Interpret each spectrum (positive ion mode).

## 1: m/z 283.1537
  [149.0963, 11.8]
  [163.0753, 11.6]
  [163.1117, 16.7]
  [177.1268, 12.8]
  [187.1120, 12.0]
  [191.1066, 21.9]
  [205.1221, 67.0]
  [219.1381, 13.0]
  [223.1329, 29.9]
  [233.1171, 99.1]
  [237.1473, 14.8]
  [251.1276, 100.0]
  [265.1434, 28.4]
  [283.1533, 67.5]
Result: C15H23O5+; most likely C15H22O5 as [M+H]+. No structure assigned. tR 429 s.
Peak assignments: 149.0963 C10H13O+ (C5H10O4 lost); 163.0753 C10H11O2+ (C5H12O3 lost); 163.1117 C11H15O+ (C4H8O4 lost); 177.1268 C12H17O+ (C3H6O4 lost); 187.1120 C13H15O+ (C2H8O4 lost); 191.1066 C12H15O2+ (C3H8O3 lost); 205.1221 C13H17O2+ (C2H6O3 lost); 219.1381 C14H19O2+ (CH2O2 + H2O lost); 223.1329 C13H19O3+ (C2H4O2 lost); 233.1171 C14H17O3+ (CH6O2 lost); 251.1276 C14H19O4+ (CH4O lost); 265.1434 C15H21O4+ (H2O lost); 283.1533 precursor

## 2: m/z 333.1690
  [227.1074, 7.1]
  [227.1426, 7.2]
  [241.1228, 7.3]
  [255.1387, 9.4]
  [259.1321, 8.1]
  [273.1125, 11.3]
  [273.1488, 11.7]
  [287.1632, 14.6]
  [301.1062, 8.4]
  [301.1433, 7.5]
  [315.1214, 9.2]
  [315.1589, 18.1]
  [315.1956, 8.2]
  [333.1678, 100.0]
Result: Composition C19H25O5+; not identified further. tR 458 s.
Peak assignments: 227.1074 C15H15O2+ (C4H10O3 lost); 227.1426 C16H19O+ (C3H6O4 lost); 241.1228 C16H17O2+ (C3H8O3 lost); 255.1387 C17H19O2+ (C2H6O3 lost); 259.1321 C16H19O3+ (C3H6O2 lost); 273.1125 C16H17O4+ (C3H8O lost); 273.1488 C17H21O3+ (C2H4O2 lost); 287.1632 C18H23O3+ (CH2O2 lost); 301.1433 C18H21O4+ (CH4O lost); 315.1589 C19H23O4+ (H2O lost); 333.1678 precursor

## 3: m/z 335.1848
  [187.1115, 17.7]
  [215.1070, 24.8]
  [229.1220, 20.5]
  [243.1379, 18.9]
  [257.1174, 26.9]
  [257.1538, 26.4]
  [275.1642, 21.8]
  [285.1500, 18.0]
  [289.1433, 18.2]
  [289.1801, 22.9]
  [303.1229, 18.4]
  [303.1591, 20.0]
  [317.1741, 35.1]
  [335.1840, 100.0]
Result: Composition C19H27O5+; not identified further. tR 491 s.
Peak assignments: 187.1115 C13H15O+ (C6H12O4 lost); 215.1070 C14H15O2+ (C5H12O3 lost); 229.1220 C15H17O2+ (C4H10O3 lost); 243.1379 C16H19O2+ (C3H8O3 lost); 257.1174 C16H17O3+ (C3H10O2 lost); 257.1538 C17H21O2+ (C2H6O3 lost); 275.1642 C17H23O3+ (C2H4O2 lost); 289.1433 C17H21O4+ (C2H6O lost); 289.1801 C18H25O3+ (CH2O2 lost); 303.1591 C18H23O4+ (CH4O lost); 317.1741 C19H25O4+ (H2O lost); 335.1840 precursor

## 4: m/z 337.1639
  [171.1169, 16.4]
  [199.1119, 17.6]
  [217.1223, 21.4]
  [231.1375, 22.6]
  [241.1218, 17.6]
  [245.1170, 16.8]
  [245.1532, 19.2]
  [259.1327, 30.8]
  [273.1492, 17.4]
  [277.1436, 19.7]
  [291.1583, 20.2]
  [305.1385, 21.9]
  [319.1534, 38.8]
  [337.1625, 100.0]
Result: Composition C18H25O6+; not identified further. tR 426 s.
Peak assignments: 171.1169 C13H15+ (C5H10O6 lost); 199.1119 C14H15O+ (C4H10O5 lost); 217.1223 C14H17O2+ (C4H8O4 lost); 231.1375 C15H19O2+ (C3H6O4 lost); 241.1218 C16H17O2+ (C2H8O4 lost); 245.1170 C15H17O3+ (C3H8O3 lost); 245.1532 C16H21O2+ (C2H4O4 lost); 259.1327 C16H19O3+ (C2H6O3 lost); 273.1492 C17H21O3+ (CH2O2 + H2O lost); 277.1436 C16H21O4+ (C2H4O2 lost); 291.1583 C17H23O4+ (CH2O2 lost); 305.1385 C17H21O5+ (CH4O lost); 319.1534 C18H23O5+ (H2O lost); 337.1625 precursor

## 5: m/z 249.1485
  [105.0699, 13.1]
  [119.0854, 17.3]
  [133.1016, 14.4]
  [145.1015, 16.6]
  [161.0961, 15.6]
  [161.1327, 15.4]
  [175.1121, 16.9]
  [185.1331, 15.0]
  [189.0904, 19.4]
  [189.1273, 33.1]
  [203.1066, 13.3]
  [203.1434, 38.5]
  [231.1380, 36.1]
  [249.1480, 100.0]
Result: C15H21O3+; most likely C15H20O3 as [M+H]+. No structure assigned. Class: Prenol lipids. tR 470 s.
Peak assignments: 105.0699 C8H9+ (C7H12O3 lost); 119.0854 C9H11+ (C6H10O3 lost); 133.1016 C10H13+ (C5H8O3 lost); 145.1015 C11H13+ (C4H8O3 lost); 161.0961 C11H13O+ (C4H8O2 lost); 161.1327 C12H17+ (C3H4O3 lost); 175.1121 C12H15O+ (C3H6O2 lost); 185.1331 C14H17+ (CH2O2 + H2O lost); 189.0904 C12H13O2+ (C3H8O lost); 189.1273 C13H17O+ (C2H4O2 lost); 203.1066 C13H15O2+ (C2H6O lost); 203.1434 C14H19O+ (CH2O2 lost); 231.1380 C15H19O2+ (H2O lost); 249.1480 precursor

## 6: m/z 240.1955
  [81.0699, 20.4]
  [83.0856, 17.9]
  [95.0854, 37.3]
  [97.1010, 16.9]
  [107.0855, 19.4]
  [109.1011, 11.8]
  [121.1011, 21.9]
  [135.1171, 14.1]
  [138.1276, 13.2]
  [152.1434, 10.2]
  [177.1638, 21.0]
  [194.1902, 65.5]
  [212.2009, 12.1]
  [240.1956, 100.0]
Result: Composition C14H26NO2+; not identified further. tR 490 s.
Peak assignments: 81.0699 C6H9+ (C8H17NO2 lost); 83.0856 C6H11+ (C8H15NO2 lost); 95.0854 C7H11+ (C7H15NO2 lost); 97.1010 C7H13+ (C7H13NO2 lost); 107.0855 C8H11+ (C6H15NO2 lost); 109.1011 C8H13+ (C6H13NO2 lost); 121.1011 C9H13+ (C5H13NO2 lost); 135.1171 C10H15+ (C4H11NO2 lost); 138.1276 C9H16N+ (C5H10O2 lost); 152.1434 C10H18N+ (C4H8O2 lost); 177.1638 C13H21+ (CH5NO2 lost); 194.1902 C13H24N+ (CH2O2 lost); 212.2009 C13H26NO+ (CO lost); 240.1956 precursor

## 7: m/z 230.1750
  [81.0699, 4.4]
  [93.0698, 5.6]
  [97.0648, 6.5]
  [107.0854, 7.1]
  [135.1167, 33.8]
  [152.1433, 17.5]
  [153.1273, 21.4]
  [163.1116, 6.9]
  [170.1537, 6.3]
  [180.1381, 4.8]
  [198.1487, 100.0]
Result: C12H24NO3+; most likely C12H23NO3 as [M+H]+. No structure assigned. Class: Fatty Acyls. tR 449 s.
Peak assignments: 81.0699 C6H9+ (C6H15NO3 lost); 93.0698 C7H9+ (C5H15NO3 lost); 97.0648 C6H9O+ (C6H15NO2 lost); 107.0854 C8H11+ (C4H13NO3 lost); 135.1167 C10H15+ (C2H9NO3 lost); 152.1433 C10H18N+ (C2H6O3 lost); 153.1273 C10H17O+ (C2H7NO2 lost); 163.1116 C11H15O+ (CH9NO2 lost); 170.1537 C10H20NO+ (C2H4O2 lost); 180.1381 C11H18NO+ (CH6O2 lost); 198.1487 C11H20NO2+ (CH4O lost)

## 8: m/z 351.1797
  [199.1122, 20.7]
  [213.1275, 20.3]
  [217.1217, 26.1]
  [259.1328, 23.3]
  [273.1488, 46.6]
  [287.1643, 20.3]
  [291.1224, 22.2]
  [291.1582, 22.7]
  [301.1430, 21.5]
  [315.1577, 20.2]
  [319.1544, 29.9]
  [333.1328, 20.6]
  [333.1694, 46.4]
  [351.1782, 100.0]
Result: C19H27O6+; most likely C19H26O6 as [M+H]+. No structure assigned. tR 472 s.
Peak assignments: 199.1122 C14H15O+ (C5H12O5 lost); 213.1275 C15H17O+ (C4H10O5 lost); 217.1217 C14H17O2+ (C5H10O4 lost); 259.1328 C16H19O3+ (C3H8O3 lost); 273.1488 C17H21O3+ (C2H6O3 lost); 287.1643 C18H23O3+ (CH2O2 + H2O lost); 291.1224 C16H19O5+ (C3H8O lost); 291.1582 C17H23O4+ (C2H4O2 lost); 301.1430 C18H21O4+ (CH6O2 lost); 319.1544 C18H23O5+ (CH4O lost); 333.1694 C19H25O5+ (H2O lost); 351.1782 precursor

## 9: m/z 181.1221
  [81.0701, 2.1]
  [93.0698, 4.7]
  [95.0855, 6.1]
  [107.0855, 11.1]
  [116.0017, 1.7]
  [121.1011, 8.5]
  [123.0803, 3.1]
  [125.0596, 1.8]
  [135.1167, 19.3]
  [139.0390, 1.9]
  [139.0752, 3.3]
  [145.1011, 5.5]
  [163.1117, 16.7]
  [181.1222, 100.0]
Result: Dihydroactinidiolide, C11H16O2, [M+H]+, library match (level 2). SMILES C1CCC2(C)OC(=O)C=C2C1(C)C. Compound class: Benzofurans. tR 472 s.
Peak assignments: 81.0701 C6H9+ (C5H8O2 lost); 93.0698 C7H9+ (C4H8O2 lost); 95.0855 C7H11+ (C4H6O2 lost); 107.0855 C8H11+ (C3H6O2 lost); 121.1011 C9H13+ (C2H4O2 lost); 123.0803 C8H11O+ (C3H6O lost); 125.0596 C7H9O2+ (C4H8 lost); 135.1167 C10H15+ (CH2O2 lost); 139.0752 C8H11O2+ (C3H6 lost); 145.1011 C11H13+ (2 H2O lost); 163.1117 C11H15O+ (H2O lost); 181.1222 precursor

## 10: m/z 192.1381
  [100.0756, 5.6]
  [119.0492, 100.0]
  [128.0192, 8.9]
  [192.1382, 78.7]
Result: Composition C12H18NO+; not identified further. Class: Benzene and substituted derivatives. tR 478 s.
Peak assignments: 100.0756 C5H10NO+ (C7H8 lost); 119.0492 C8H7O+ (C4H11N lost); 192.1382 precursor

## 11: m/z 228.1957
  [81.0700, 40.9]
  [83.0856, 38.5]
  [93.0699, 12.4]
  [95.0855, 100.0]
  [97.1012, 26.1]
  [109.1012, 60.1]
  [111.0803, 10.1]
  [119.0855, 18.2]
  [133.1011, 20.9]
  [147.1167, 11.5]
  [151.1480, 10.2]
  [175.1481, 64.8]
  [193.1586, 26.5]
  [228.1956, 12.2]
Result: Composition C13H26NO2+; not identified further. Class: Fatty Acyls. tR 487 s.
Peak assignments: 81.0700 C6H9+ (C7H17NO2 lost); 83.0856 C6H11+ (C7H15NO2 lost); 93.0699 C7H9+ (C6H17NO2 lost); 95.0855 C7H11+ (C6H15NO2 lost); 97.1012 C7H13+ (C6H13NO2 lost); 109.1012 C8H13+ (C5H13NO2 lost); 111.0803 C7H11O+ (C6H15NO lost); 119.0855 C9H11+ (C4H15NO2 lost); 133.1011 C10H13+ (C3H13NO2 lost); 147.1167 C11H15+ (C2H11NO2 lost); 151.1480 C11H19+ (C2H7NO2 lost); 175.1481 C13H19+ (2 H2O + NH3 lost); 193.1586 C13H21O+ (H2O + NH3 lost); 228.1956 precursor

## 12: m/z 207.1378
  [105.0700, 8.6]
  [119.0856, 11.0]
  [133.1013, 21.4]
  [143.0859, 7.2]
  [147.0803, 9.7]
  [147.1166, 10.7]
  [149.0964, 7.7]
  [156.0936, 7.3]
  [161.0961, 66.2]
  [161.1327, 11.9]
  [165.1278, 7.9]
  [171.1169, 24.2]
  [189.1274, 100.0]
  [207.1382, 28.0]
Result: C13H19O2+; most likely C13H18O2 as [M+H]+. No structure assigned. tR 485 s.
Peak assignments: 105.0700 C8H9+ (C5H10O2 lost); 119.0856 C9H11+ (C4H8O2 lost); 133.1013 C10H13+ (C3H6O2 lost); 143.0859 C11H11+ (C2H8O2 lost); 147.0803 C10H11O+ (C3H8O lost); 147.1166 C11H15+ (C2H4O2 lost); 149.0964 C10H13O+ (C3H6O lost); 161.0961 C11H13O+ (C2H6O lost); 161.1327 C12H17+ (CH2O2 lost); 165.1278 C11H17O+ (C2H2O lost); 171.1169 C13H15+ (2 H2O lost); 189.1274 C13H17O+ (H2O lost); 207.1382 precursor

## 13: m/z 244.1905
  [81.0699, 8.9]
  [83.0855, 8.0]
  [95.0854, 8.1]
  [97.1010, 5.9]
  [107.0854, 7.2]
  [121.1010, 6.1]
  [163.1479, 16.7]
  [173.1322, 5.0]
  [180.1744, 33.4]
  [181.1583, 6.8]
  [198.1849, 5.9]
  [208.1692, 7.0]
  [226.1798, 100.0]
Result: C13H26NO3+; most likely C13H25NO3 as [M+H]+. No structure assigned. Class: Fatty Acyls. tR 446 s.
Peak assignments: 81.0699 C6H9+ (C7H17NO3 lost); 83.0855 C6H11+ (C7H15NO3 lost); 95.0854 C7H11+ (C6H15NO3 lost); 97.1010 C7H13+ (C6H13NO3 lost); 107.0854 C8H11+ (C5H15NO3 lost); 121.1010 C9H13+ (C4H13NO3 lost); 163.1479 C12H19+ (CH7NO3 lost); 173.1322 C13H17+ (H9NO3 lost); 180.1744 C12H22N+ (CH2O2 + H2O lost); 181.1583 C12H21O+ (CH5NO2 lost); 198.1849 C12H24NO+ (CH2O2 lost); 208.1692 C13H22NO+ (2 H2O lost); 226.1798 C13H24NO2+ (H2O lost)
Possible structures for C13H25NO3 [M+H]+ (probability): 13-amino-13-oxotridecanoic acid, NC(=O)CCCCCCCCCCCC(=O)O (in silico) (21%); something else (79%)

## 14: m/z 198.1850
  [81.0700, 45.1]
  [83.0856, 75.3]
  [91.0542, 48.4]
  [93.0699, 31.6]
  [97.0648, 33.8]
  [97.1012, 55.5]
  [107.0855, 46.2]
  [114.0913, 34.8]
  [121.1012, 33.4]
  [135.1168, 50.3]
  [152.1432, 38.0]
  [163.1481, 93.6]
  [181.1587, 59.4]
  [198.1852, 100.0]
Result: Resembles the [M+H-H2O]+ spectrum of 3-hydroxylauric acid (CCCCCCCCCC(O)CC(=O)O, m/z 199.1693); the precursor differs by +HN -O. That gives C12H24NO+. Likely change: O replaced by NH (such as acid to amide). Treat the relationship as a lead only. tR 446 s.
Peak assignments: 81.0700 C6H9+ (C6H15NO lost); 83.0856 C6H11+ (C6H13NO lost); 93.0699 C7H9+ (C5H15NO lost); 97.0648 C6H9O+ (C6H15N lost); 97.1012 C7H13+ (C5H11NO lost); 107.0855 C8H11+ (C4H13NO lost); 114.0913 C6H12NO+ (C6H12 lost); 121.1012 C9H13+ (C3H11NO lost); 135.1168 C10H15+ (C2H9NO lost); 163.1481 C12H19+ (H2O + NH3 lost); 181.1587 C12H21O+ (NH3 lost); 198.1852 precursor

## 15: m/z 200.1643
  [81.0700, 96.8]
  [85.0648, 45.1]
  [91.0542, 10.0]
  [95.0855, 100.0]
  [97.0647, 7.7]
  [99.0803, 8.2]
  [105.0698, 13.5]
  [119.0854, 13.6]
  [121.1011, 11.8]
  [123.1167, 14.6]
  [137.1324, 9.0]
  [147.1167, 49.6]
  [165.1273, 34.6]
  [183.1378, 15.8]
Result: Composition C11H22NO2+; not identified further. tR 462 s.
Peak assignments: 81.0700 C6H9+ (C5H13NO2 lost); 85.0648 C5H9O+ (C6H13NO lost); 91.0542 C7H7+ (C4H15NO2 lost); 95.0855 C7H11+ (C4H11NO2 lost); 97.0647 C6H9O+ (C5H13NO lost); 99.0803 C6H11O+ (C5H11NO lost); 105.0698 C8H9+ (C3H13NO2 lost); 119.0854 C9H11+ (C2H11NO2 lost); 121.1011 C9H13+ (C2H9NO2 lost); 123.1167 C9H15+ (C2H7NO2 lost); 137.1324 C10H17+ (CH5NO2 lost); 147.1167 C11H15+ (2 H2O + NH3 lost); 165.1273 C11H17O+ (H2O + NH3 lost); 183.1378 C11H19O2+ (NH3 lost)

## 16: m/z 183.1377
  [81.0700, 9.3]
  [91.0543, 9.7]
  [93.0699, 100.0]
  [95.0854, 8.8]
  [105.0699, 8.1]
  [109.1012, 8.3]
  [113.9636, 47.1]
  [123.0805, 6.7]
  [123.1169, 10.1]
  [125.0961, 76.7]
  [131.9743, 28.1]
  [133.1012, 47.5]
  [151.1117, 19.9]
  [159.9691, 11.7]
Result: Composition C11H19O2+; not identified further. tR 491 s.
Peak assignments: 81.0700 C6H9+ (C5H10O2 lost); 91.0543 C7H7+ (C4H12O2 lost); 93.0699 C7H9+ (C4H10O2 lost); 95.0854 C7H11+ (C4H8O2 lost); 105.0699 C8H9+ (C3H10O2 lost); 109.1012 C8H13+ (C3H6O2 lost); 123.0805 C8H11O+ (C3H8O lost); 123.1169 C9H15+ (C2H4O2 lost); 125.0961 C8H13O+ (C3H6O lost); 133.1012 C10H13+ (CH6O2 lost); 151.1117 C10H15O+ (CH4O lost)

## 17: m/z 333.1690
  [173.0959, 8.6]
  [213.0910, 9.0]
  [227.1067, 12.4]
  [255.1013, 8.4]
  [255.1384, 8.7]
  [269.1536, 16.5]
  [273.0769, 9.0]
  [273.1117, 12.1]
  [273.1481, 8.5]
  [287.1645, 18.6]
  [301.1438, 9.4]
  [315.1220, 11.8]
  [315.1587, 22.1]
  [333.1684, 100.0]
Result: Composition C19H25O5+; not identified further. tR 424 s.
Peak assignments: 173.0959 C12H13O+ (C7H12O4 lost); 213.0910 C14H13O2+ (C5H12O3 lost); 227.1067 C15H15O2+ (C4H10O3 lost); 255.1013 C16H15O3+ (C3H10O2 lost); 255.1384 C17H19O2+ (C2H6O3 lost); 269.1536 C18H21O2+ (CH2O2 + H2O lost); 273.1117 C16H17O4+ (C3H8O lost); 273.1481 C17H21O3+ (C2H4O2 lost); 287.1645 C18H23O3+ (CH2O2 lost); 301.1438 C18H21O4+ (CH4O lost); 315.1587 C19H23O4+ (H2O lost); 333.1684 precursor

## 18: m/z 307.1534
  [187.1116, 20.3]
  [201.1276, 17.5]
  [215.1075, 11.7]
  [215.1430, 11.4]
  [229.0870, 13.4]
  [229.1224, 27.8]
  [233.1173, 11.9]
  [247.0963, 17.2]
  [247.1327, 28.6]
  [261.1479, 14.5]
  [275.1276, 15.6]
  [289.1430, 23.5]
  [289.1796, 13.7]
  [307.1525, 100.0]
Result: Composition C17H23O5+; not identified further. tR 431 s.
Peak assignments: 187.1116 C13H15O+ (C4H8O4 lost); 201.1276 C14H17O+ (C3H6O4 lost); 215.1075 C14H15O2+ (C3H8O3 lost); 215.1430 C15H19O+ (C2H4O4 lost); 229.1224 C15H17O2+ (C2H6O3 lost); 233.1173 C14H17O3+ (C3H6O2 lost); 247.0963 C14H15O4+ (C3H8O lost); 247.1327 C15H19O3+ (C2H4O2 lost); 261.1479 C16H21O3+ (CH2O2 lost); 275.1276 C16H19O4+ (CH4O lost); 289.1430 C17H21O4+ (H2O lost); 307.1525 precursor

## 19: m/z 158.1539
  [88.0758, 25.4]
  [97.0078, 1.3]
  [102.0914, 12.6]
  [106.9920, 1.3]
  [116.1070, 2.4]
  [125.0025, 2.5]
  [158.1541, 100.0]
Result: C9H20NO+; most likely C9H19NO as [M+H]+. No structure assigned. tR 483 s.
Peak assignments: 88.0758 C4H10NO+ (C5H10 lost); 102.0914 C5H12NO+ (C4H8 lost); 116.1070 C6H14NO+ (C3H6 lost); 158.1541 precursor
Possible structures for C9H19NO [M+H]+ (probability): Nonanamide, CCCCCCCCC(N)=O (30%); something else (70%)

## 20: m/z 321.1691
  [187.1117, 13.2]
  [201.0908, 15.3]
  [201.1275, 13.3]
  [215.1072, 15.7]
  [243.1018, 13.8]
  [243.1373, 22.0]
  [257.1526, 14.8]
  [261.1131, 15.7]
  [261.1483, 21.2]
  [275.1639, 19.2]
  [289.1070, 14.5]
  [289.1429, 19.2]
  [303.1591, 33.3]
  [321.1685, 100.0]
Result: C18H25O5+; most likely C18H24O5 as [M+H]+. No structure assigned. tR 437 s.
Peak assignments: 187.1117 C13H15O+ (C5H10O4 lost); 201.0908 C13H13O2+ (C5H12O3 lost); 201.1275 C14H17O+ (C4H8O4 lost); 215.1072 C14H15O2+ (C4H10O3 lost); 243.1018 C15H15O3+ (C3H10O2 lost); 243.1373 C16H19O2+ (C2H6O3 lost); 257.1526 C17H21O2+ (CH2O2 + H2O lost); 261.1483 C16H21O3+ (C2H4O2 lost); 275.1639 C17H23O3+ (CH2O2 lost); 289.1429 C17H21O4+ (CH4O lost); 303.1591 C18H23O4+ (H2O lost); 321.1685 precursor

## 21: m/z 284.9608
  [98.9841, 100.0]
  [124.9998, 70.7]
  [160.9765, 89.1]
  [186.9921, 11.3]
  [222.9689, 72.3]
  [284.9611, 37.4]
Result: Level 2: Tris(2-chloroethyl) phosphate | C6H12Cl3O4P | [M+H]+ | C(CCl)OP(=O)(OCCCl)OCCCl. (Organic phosphoric acids and derivatives). tR 446 s.

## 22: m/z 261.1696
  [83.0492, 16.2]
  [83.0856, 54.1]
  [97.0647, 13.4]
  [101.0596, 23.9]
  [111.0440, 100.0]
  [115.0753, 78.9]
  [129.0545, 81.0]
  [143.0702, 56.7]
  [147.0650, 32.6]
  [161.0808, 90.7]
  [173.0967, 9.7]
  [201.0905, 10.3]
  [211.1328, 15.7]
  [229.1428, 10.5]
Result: C13H25O5+; most likely C13H24O5 as [M+H]+. No structure assigned. tR 436 s.
Peak assignments: 83.0492 C5H7O+ (C8H18O4 lost); 83.0856 C6H11+ (C7H14O5 lost); 97.0647 C6H9O+ (C7H16O4 lost); 101.0596 C5H9O2+ (C8H16O3 lost); 111.0440 C6H7O2+ (C7H18O3 lost); 115.0753 C6H11O2+ (C7H14O3 lost); 129.0545 C6H9O3+ (C7H16O2 lost); 143.0702 C7H11O3+ (C6H14O2 lost); 147.0650 C6H11O4+ (C7H14O lost); 161.0808 C7H13O4+ (C6H12O lost); 173.0967 C12H13O+ (CH12O4 lost); 211.1328 C12H19O3+ (CH6O2 lost); 229.1428 C12H21O4+ (CH4O lost)
Possible structures for C13H24O5 [M+H]+ (probability): 6-O-(6-hydroxyhexyl) 1-O-methyl hexanedioate, COC(=O)CCCCC(=O)OCCCCCCO (10%); something else (90%)

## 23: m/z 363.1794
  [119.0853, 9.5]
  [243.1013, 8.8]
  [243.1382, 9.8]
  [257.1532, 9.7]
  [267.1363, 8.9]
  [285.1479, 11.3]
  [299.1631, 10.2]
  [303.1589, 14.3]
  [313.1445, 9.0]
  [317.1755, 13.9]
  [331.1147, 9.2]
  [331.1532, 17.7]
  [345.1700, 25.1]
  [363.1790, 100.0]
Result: C20H27O6+; most likely C20H26O6 as [M+H]+. No structure assigned. tR 455 s.
Peak assignments: 119.0853 C9H11+; 243.1013 C15H15O3+ (C5H12O3 lost); 243.1382 C16H19O2+ (C4H8O4 lost); 257.1532 C17H21O2+ (C3H6O4 lost); 285.1479 C18H21O3+ (C2H6O3 lost); 303.1589 C18H23O4+ (C2H4O2 lost); 317.1755 C19H25O4+ (CH2O2 lost); 331.1532 C19H23O5+ (CH4O lost); 345.1700 C20H25O5+ (H2O lost); 363.1790 precursor

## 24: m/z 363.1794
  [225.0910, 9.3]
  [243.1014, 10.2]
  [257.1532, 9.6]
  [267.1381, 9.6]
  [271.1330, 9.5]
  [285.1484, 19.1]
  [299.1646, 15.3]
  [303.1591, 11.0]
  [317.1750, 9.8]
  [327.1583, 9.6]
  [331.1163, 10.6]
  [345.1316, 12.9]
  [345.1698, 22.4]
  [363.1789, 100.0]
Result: C20H27O6+; most likely C20H26O6 as [M+H]+. No structure assigned. tR 430 s.
Peak assignments: 243.1014 C15H15O3+ (C5H12O3 lost); 257.1532 C17H21O2+ (C3H6O4 lost); 267.1381 C18H19O2+ (C2H8O4 lost); 271.1330 C17H19O3+ (C3H8O3 lost); 285.1484 C18H21O3+ (C2H6O3 lost); 299.1646 C19H23O3+ (CH2O2 + H2O lost); 303.1591 C18H23O4+ (C2H4O2 lost); 317.1750 C19H25O4+ (CH2O2 lost); 327.1583 C20H23O4+ (2 H2O lost); 345.1698 C20H25O5+ (H2O lost); 363.1789 precursor

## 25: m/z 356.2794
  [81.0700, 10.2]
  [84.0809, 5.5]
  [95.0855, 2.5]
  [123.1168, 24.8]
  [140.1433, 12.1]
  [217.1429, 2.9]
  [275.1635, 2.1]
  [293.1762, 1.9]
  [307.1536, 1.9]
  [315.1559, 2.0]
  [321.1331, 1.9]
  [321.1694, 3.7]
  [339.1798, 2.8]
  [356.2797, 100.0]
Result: C20H38NO4+; most likely C20H37NO4 as [M+H]+. No structure assigned. Class: Fatty Acyls. tR 462 s.
Peak assignments: 81.0700 C6H9+; 84.0809 C5H10N+; 95.0855 C7H11+; 123.1168 C9H15+; 140.1433 C9H18N+; 217.1429 C11H21O4+ (C9H17N lost); 356.2797 precursor

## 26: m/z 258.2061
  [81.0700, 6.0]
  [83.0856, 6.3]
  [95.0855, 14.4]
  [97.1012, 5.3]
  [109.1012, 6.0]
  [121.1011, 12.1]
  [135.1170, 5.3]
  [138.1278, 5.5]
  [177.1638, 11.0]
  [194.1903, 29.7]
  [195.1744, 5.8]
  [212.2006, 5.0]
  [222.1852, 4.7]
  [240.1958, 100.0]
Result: C14H28NO3+; most likely C14H27NO3 as [M+H]+. No structure assigned. Class: Fatty Acyls. tR 490 s.
Peak assignments: 81.0700 C6H9+ (C8H19NO3 lost); 83.0856 C6H11+ (C8H17NO3 lost); 95.0855 C7H11+ (C7H17NO3 lost); 97.1012 C7H13+ (C7H15NO3 lost); 109.1012 C8H13+ (C6H15NO3 lost); 121.1011 C9H13+ (C5H15NO3 lost); 135.1170 C10H15+ (C4H13NO3 lost); 138.1278 C9H16N+ (C5H12O3 lost); 177.1638 C13H21+ (CH7NO3 lost); 194.1903 C13H24N+ (CH2O2 + H2O lost); 195.1744 C13H23O+ (CH5NO2 lost); 212.2006 C13H26NO+ (CH2O2 lost); 222.1852 C14H24NO+ (2 H2O lost); 240.1958 C14H26NO2+ (H2O lost)
Possible structures for C14H27NO3 [M+H]+ (probability): 14-amino-14-oxotetradecanoic acid, NC(=O)CCCCCCCCCCCCC(=O)O (in silico) (12%); 14-amino-7-oxotetradecanoic acid, NCCCCCCCC(=O)CCCCCC(=O)O (6%); something else (82%)

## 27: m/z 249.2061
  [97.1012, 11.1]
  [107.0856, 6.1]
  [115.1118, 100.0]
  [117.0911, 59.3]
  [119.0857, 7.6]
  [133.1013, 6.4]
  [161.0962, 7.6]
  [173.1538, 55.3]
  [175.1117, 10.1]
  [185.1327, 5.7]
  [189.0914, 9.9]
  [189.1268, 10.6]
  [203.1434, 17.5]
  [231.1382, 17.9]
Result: C13H29O4+; most likely C13H28O4 as [M+H]+. No structure assigned. Class: Organooxygen compounds. tR 483 s.
Peak assignments: 97.1012 C7H13+ (C6H16O4 lost); 107.0856 C8H11+ (C5H18O4 lost); 115.1118 C7H15O+ (C6H14O3 lost); 117.0911 C6H13O2+ (C7H16O2 lost); 119.0857 C9H11+ (C4H18O4 lost); 133.1013 C10H13+ (C3H16O4 lost); 173.1538 C10H21O2+ (C3H8O2 lost)

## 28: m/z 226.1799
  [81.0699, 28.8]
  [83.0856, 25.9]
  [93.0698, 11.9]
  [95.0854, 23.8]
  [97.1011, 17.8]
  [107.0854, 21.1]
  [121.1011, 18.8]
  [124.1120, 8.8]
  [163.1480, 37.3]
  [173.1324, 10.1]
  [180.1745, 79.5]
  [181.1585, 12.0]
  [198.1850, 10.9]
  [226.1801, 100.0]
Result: Level 3: related to the [M+H-H2O]+ ion of Brassylic acid, O=C(O)CCCCCCCCCCCC(=O)O, with +HN -O (-0.9840 Da). That gives C13H24NO2+. Suggests O replaced by NH (such as acid to amide). The link is tentative. tR 445 s.
Peak assignments: 81.0699 C6H9+ (C7H15NO2 lost); 83.0856 C6H11+ (C7H13NO2 lost); 93.0698 C7H9+ (C6H15NO2 lost); 95.0854 C7H11+ (C6H13NO2 lost); 97.1011 C7H13+ (C6H11NO2 lost); 107.0854 C8H11+ (C5H13NO2 lost); 121.1011 C9H13+ (C4H11NO2 lost); 124.1120 C8H14N+ (C5H10O2 lost); 163.1480 C12H19+ (CH5NO2 lost); 173.1324 C13H17+ (2 H2O + NH3 lost); 180.1745 C12H22N+ (CH2O2 lost); 181.1585 C12H21O+ (CH3NO lost); 226.1801 precursor

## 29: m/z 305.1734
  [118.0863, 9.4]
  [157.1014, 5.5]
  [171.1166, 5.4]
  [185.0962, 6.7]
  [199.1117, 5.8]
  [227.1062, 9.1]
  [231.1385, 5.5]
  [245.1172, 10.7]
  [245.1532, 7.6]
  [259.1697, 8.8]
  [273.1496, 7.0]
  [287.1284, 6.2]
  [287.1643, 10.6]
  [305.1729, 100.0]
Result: Composition C18H25O4+; not identified further. tR 492 s.
Peak assignments: 157.1014 C12H13+ (C6H12O4 lost); 171.1166 C13H15+ (C5H10O4 lost); 185.0962 C13H13O+ (C5H12O3 lost); 199.1117 C14H15O+ (C4H10O3 lost); 227.1062 C15H15O2+ (C3H10O2 lost); 231.1385 C15H19O2+ (C3H6O2 lost); 245.1172 C15H17O3+ (C3H8O lost); 245.1532 C16H21O2+ (C2H4O2 lost); 259.1697 C17H23O2+ (CH2O2 lost); 287.1643 C18H23O3+ (H2O lost); 305.1729 precursor

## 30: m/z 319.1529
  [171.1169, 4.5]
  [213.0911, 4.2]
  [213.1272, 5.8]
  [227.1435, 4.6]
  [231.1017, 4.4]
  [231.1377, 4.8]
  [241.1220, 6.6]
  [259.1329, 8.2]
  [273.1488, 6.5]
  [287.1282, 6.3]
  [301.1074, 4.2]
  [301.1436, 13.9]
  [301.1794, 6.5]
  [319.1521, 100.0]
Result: Composition C18H23O5+; not identified further. tR 450 s.
Peak assignments: 171.1169 C13H15+ (C5H8O5 lost); 213.0911 C14H13O2+ (C4H10O3 lost); 213.1272 C15H17O+ (C3H6O4 lost); 227.1435 C16H19O+ (C2H4O4 lost); 231.1017 C14H15O3+ (C4H8O2 lost); 231.1377 C15H19O2+ (C3H4O3 lost); 241.1220 C16H17O2+ (C2H6O3 lost); 259.1329 C16H19O3+ (C2H4O2 lost); 273.1488 C17H21O3+ (CH2O2 lost); 287.1282 C17H19O4+ (CH4O lost); 301.1436 C18H21O4+ (H2O lost); 319.1521 precursor

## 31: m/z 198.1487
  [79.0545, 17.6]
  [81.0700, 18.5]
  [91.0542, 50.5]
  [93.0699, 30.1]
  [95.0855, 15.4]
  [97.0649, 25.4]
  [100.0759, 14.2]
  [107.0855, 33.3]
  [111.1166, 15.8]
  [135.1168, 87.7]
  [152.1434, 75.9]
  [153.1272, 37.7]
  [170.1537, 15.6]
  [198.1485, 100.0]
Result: Composition C11H20NO2+; not identified further. tR 449 s.
Peak assignments: 79.0545 C6H7+ (C5H13NO2 lost); 81.0700 C6H9+ (C5H11NO2 lost); 91.0542 C7H7+ (C4H13NO2 lost); 93.0699 C7H9+ (C4H11NO2 lost); 95.0855 C7H11+ (C4H9NO2 lost); 97.0649 C6H9O+ (C5H11NO lost); 100.0759 C5H10NO+ (C6H10O lost); 107.0855 C8H11+ (C3H9NO2 lost); 111.1166 C8H15+ (C3H5NO2 lost); 135.1168 C10H15+ (CH5NO2 lost); 152.1434 C10H18N+ (CH2O2 lost); 153.1272 C10H17O+ (CH3NO lost); 170.1537 C10H20NO+ (CO lost); 198.1485 precursor

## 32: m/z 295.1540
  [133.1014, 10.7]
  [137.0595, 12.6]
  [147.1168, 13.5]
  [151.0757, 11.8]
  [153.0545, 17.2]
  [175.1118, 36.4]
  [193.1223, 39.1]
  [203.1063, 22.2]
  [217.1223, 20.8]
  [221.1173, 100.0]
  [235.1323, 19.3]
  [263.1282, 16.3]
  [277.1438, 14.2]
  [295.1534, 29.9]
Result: Composition C16H23O5+; not identified further. tR 480 s.
Peak assignments: 133.1014 C10H13+ (C6H10O5 lost); 137.0595 C8H9O2+ (C8H14O3 lost); 147.1168 C11H15+ (C5H8O5 lost); 151.0757 C9H11O2+ (C7H12O3 lost); 153.0545 C8H9O3+ (C8H14O2 lost); 175.1118 C12H15O+ (C4H8O4 lost); 193.1223 C12H17O2+ (C4H6O3 lost); 203.1063 C13H15O2+ (C3H8O3 lost); 217.1223 C14H17O2+ (C2H6O3 lost); 221.1173 C13H17O3+ (C3H6O2 lost); 235.1323 C14H19O3+ (C2H4O2 lost); 263.1282 C15H19O4+ (CH4O lost); 277.1438 C16H21O4+ (H2O lost); 295.1534 precursor

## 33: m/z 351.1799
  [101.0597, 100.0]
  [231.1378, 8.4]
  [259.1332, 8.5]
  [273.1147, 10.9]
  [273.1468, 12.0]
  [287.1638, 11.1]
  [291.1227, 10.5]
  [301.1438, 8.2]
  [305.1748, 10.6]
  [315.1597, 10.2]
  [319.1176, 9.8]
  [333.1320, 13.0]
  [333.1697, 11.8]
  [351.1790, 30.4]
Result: Composition C19H27O6+; not identified further. tR 430 s.
Peak assignments: 101.0597 C5H9O2+; 231.1378 C15H19O2+ (C4H8O4 lost); 259.1332 C16H19O3+ (C3H8O3 lost); 287.1638 C18H23O3+ (CH2O2 + H2O lost); 291.1227 C16H19O5+ (C3H8O lost); 301.1438 C18H21O4+ (CH6O2 lost); 305.1748 C18H25O4+ (CH2O2 lost); 315.1597 C19H23O4+ (2 H2O lost); 333.1697 C19H25O5+ (H2O lost); 351.1790 precursor
Possible structures for C19H26O6 [M+H]+ (probability): Paecilomycine A, C=C1CC2OC(=O)C(C)C2C(C)(CC(=O)O)C1CCC(C)=CC(=O)O (15%); something else (85%)

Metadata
Source given for the study: environmental samples
MS platform: Q Exactive
Method: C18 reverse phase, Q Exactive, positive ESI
Extract: solid phase extraction (PPL), methanol
Material: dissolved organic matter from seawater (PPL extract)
Data set: Lab ETNP 2017 and 2018
